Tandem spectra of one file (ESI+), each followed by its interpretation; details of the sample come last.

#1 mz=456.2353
86.0974:10.1 C5H12N+
104.1078:68.6 C5H14NO+
184.0741:100.0 C5H15NO4P+
What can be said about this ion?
Ion formula C19H39NO9P+; adduct and structure open. Likely class: Glycerophospholipids. Observed at 7.3 min.

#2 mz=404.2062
69.0344:13.5 C4H5O+
85.0295:4.2 C4H5O2+
92.0424:5.8
93.0705:4.1 C7H9+
105.0706:100.0 C8H9+
106.0739:4.9
121.0654:52.2 C8H9O+
129.0551:6.4 C6H9O3+
130.1593:4.3
147.0660:4.1 C6H11O4+
Annotation?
Likely formula C22H26O6 ([M+NH4]+, ion C22H30NO6+). Observed at 9.3 min.
Ranked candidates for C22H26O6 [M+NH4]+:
  Cc1ccc(C2OC3COC(c4ccc(C)cc4)OC3C(C(O)CO)O2)cc1, p=0.47
  Cc1ccc(C2OCC(C(O)C(O)C3COC(c4ccc(C)cc4)O3)O2)cc1, p=0.09
  Cc1ccccc1C1OC2COC(c3ccccc3C)OC2C(C(O)CO)O1, p=0.04
  Cc1ccc(C2OCC(C3OC(c4ccc(C)cc4)OC3C(O)CO)O2)cc1, p=0.03
  something else, p=0.37

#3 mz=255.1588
57.0710:7.6 C4H9+
95.0863:5.0 C7H11+
109.1019:15.9 C8H13+
137.0969:8.6 C9H13O+
139.0762:12.3 C8H11O2+
149.1329:11.1 C11H17+
151.1486:13.6 C11H19+
167.1429:7.6 C11H19O+ loss of C3H4O3
191.1433:6.9 C13H19O+ loss of CH2O2 + H2O
193.1600:4.3 C13H21O+ loss of CH2O3
195.1388:100.0 C12H19O2+ loss of C2H4O2
196.1417:12.3
Best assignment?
Likely formula C14H22O4 ([M+H]+, ion C14H23O4+). Observed at 9.0 min.

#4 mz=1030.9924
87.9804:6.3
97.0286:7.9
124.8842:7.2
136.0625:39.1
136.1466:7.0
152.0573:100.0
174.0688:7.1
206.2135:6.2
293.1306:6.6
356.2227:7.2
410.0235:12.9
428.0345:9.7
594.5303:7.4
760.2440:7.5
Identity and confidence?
No annotation. Observed at 8.2 min.

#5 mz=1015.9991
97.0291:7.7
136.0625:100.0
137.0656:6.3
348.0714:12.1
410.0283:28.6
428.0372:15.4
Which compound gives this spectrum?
No annotation. Observed at 7.8 min.

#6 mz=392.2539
57.0710:61.3 C4H9+
71.0864:17.5 C5H11+
125.9624:5.2
149.0239:97.1 C8H5O3+
150.0275:7.2
207.1128:21.2 C11H15N2O2+
224.1397:16.4 C11H18N3O2+
308.1984:100.0 C16H26N3O3+ loss of C5H8O
309.2009:6.8
374.2429:41.3
375.2456:8.3
Identity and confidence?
Likely formula C21H33N3O4 ([M+H]+, ion C21H34N3O4+). Observed at 10.2 min.
Ranked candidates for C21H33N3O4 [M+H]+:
  CC(C)(C)C(=O)Nc1cc(NC(=O)C(C)(C)C)c(O)c(NC(=O)C(C)(C)C)c1 (in silico), p=0.19
  something else, p=0.81

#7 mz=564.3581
87.0450:15.5 C4H7O2+
89.0606:100.0 C4H9O2+
133.0867:37.0 C6H13O3+
501.9962:4.0
Which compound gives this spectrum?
[M+NH4]+ of C24H50O13: dodecaethylene glycol, OCCOCCOCCOCCOCCOCCOCCOCCOCCOCCOCCOCCO. Likely class: Organooxygen compounds. Observed at 6.9 min.
Ranked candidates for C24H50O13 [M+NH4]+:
  dodecaethylene glycol, OCCOCCOCCOCCOCCOCCOCCOCCOCCOCCOCCOCCO, p=0.95
  something else, p=0.05

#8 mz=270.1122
102.0172:0.7
105.0341:2.7 C7H5O+
150.0556:2.9 C8H8NO2+
187.2017:0.6
203.7942:0.6
224.1080:1.6 C15H14NO+ loss of CH2O2
226.7918:0.7
242.1182:13.0 C15H16NO2+ loss of CO
252.1026:7.8 C16H14NO2+ loss of H2O
270.1131:100.0 precursor
What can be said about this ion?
Likely formula C16H15NO3 ([M+H]+, ion C16H16NO3+). Observed at 7.6 min.

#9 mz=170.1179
55.0553:26.8 C4H7+
79.0553:35.8 C6H7+ loss of C3H9NO2
81.0707:27.7 C6H9+ loss of C3H7NO2
83.0865:65.9 C6H11+ loss of C3H5NO2
89.0718:28.0
93.0707:24.2 C7H9+ loss of C2H7NO2
97.1021:100.0 C7H13+ loss of C2H3NO2
107.0863:86.2 C8H11+ loss of CH5NO2
109.0656:39.3 C7H9O+ loss of C2H7NO
124.1125:45.9 C8H14N+ loss of CH2O2
125.0967:80.2 C8H13O+ loss of CH3NO
135.0816:32.2 C9H11O+ loss of H2O + NH3
142.1234:32.4 C8H16NO+ loss of CO
170.1180:69.9 precursor
Identity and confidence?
Ion formula C9H16NO2+; adduct and structure open. Observed at 6.9 min.
Ranked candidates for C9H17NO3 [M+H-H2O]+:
  9-amino-9-oxononanoic acid, NC(=O)CCCCCCCC(=O)O, p=0.10
  something else, p=0.90

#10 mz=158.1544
57.0710:6.4 C4H9+
102.0921:32.5 C5H12NO+ loss of C4H8
103.0956:2.5
158.1543:100.0 precursor
Annotation?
Likely formula C9H19NO ([M+H]+, ion C9H20NO+). Observed at 9.2 min.

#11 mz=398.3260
60.0817:12.4 C3H10N+
85.0294:100.0 C4H5O2+
200.2016:7.5 C12H26NO+
398.3271:18.5 precursor
What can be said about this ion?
Ion formula C23H44NO4+; adduct and structure open. Likely class: Fatty Acyls. Observed at 10.3 min.

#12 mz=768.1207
88.0223:7.4 C3H6NS+
136.0625:29.3 C5H6N5+
159.0590:13.0 C6H11N2OS+
184.0730:12.6
261.1276:100.0
262.1303:12.6
Identity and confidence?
Tentative: Coenzyme a (C21H36N7O16P3S, [M+H]+), CC(C)(COP(=O)(O)OP(=O)(O)OCC1OC(n2cnc3c(N)ncnc32)C(O)C1OP(=O)(O)O)C(O)C(=O)NCCC(=O)NCCS, or a close isomer. Class: Purine nucleotides. Observed at 10.0 min.

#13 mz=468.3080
86.0975:14.1 C5H12N+
92.0404:4.9
92.0453:6.0
104.1078:72.3 C5H14NO+
184.0742:100.0 C5H15NO4P+
450.2968:6.6
Best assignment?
lysophosphatidylcholine; LPC 14:0; C22H46NO7P; [M+H]+. Observed at 9.8 min.

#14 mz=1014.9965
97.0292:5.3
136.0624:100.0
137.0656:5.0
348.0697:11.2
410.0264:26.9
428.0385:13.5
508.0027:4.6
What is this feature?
Not annotated. Observed at 8.5 min.

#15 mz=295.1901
57.0710:100.0 C4H9+
133.1013:4.6 C10H13+
137.0603:15.3 C8H9O2+
157.0498:67.9 C7H9O4+
158.0523:5.0
171.1388:26.6 C10H19O2+
193.1230:18.0 C12H17O2+
203.0916:4.2
221.1178:27.6 C13H17O3+ loss of C4H10O
239.1280:6.9 C13H19O4+ loss of C4H8
277.1811:37.2 C17H25O3+ loss of H2O
295.1918:12.6 precursor
Annotation?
Likely formula C17H26O4 ([M+H]+, ion C17H27O4+). Observed at 9.3 min.

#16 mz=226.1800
67.0552:19.8 C5H7+
69.0708:15.5 C5H9+
81.0709:44.2 C6H9+
83.0865:55.5 C6H11+
92.0428:17.3
93.0705:18.2 C7H9+
95.0864:32.1 C7H11+
97.1023:26.0 C7H13+
107.0862:27.6 C8H11+
121.1017:25.1 C9H13+
163.1483:60.3 C12H19+ loss of CH5NO2
180.1752:100.0 C12H22N+ loss of CH2O2
181.1590:20.4 C12H21O+ loss of CH3NO
226.1810:70.8 precursor
Best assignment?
Ion formula C13H24NO2+; adduct and structure open. Observed at 8.3 min.
Ranked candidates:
  13-amino-13-oxotridecanoic acid, NC(=O)CCCCCCCCCCCC(=O)O as [M+H-H2O]+ (in silico), p=0.09
  azacyclotetradecane-2,14-dione, O=C1CCCCCCCCCCCC(=O)N1 as [M+H]+, p=0.03
  12-(methylamino)-12-oxododecanoic acid, CNC(=O)CCCCCCCCCCC(=O)O as [M+H-H2O]+, p=0.03
  something else, p=0.85

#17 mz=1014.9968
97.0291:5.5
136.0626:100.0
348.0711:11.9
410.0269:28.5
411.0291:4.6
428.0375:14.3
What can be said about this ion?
No confident match or formula. Observed at 8.6 min.

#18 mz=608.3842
60.0869:4.3
87.0446:17.7 C4H7O2+
89.0606:100.0 C4H9O2+
111.9430:4.7
118.0404:4.5
133.0871:48.7 C6H13O3+
What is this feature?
[M+NH4]+ of C26H54O14: HO-PEG13-OH, OCCOCCOCCOCCOCCOCCOCCOCCOCCOCCOCCOCCOCCO. Likely class: Organooxygen compounds. Observed at 6.9 min.
Ranked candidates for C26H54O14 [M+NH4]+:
  HO-PEG13-OH, OCCOCCOCCOCCOCCOCCOCCOCCOCCOCCOCCOCCOCCO, p=0.96
  something else, p=0.04

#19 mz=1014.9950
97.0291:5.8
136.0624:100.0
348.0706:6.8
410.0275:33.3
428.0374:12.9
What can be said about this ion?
Not annotated. Observed at 6.8 min.

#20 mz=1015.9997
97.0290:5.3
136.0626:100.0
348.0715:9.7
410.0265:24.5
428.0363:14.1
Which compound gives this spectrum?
Unknown. Observed at 8.9 min.

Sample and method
Source: Homo sapiens
Instrument: Q Exactive
Run details: material: cultured cells
Data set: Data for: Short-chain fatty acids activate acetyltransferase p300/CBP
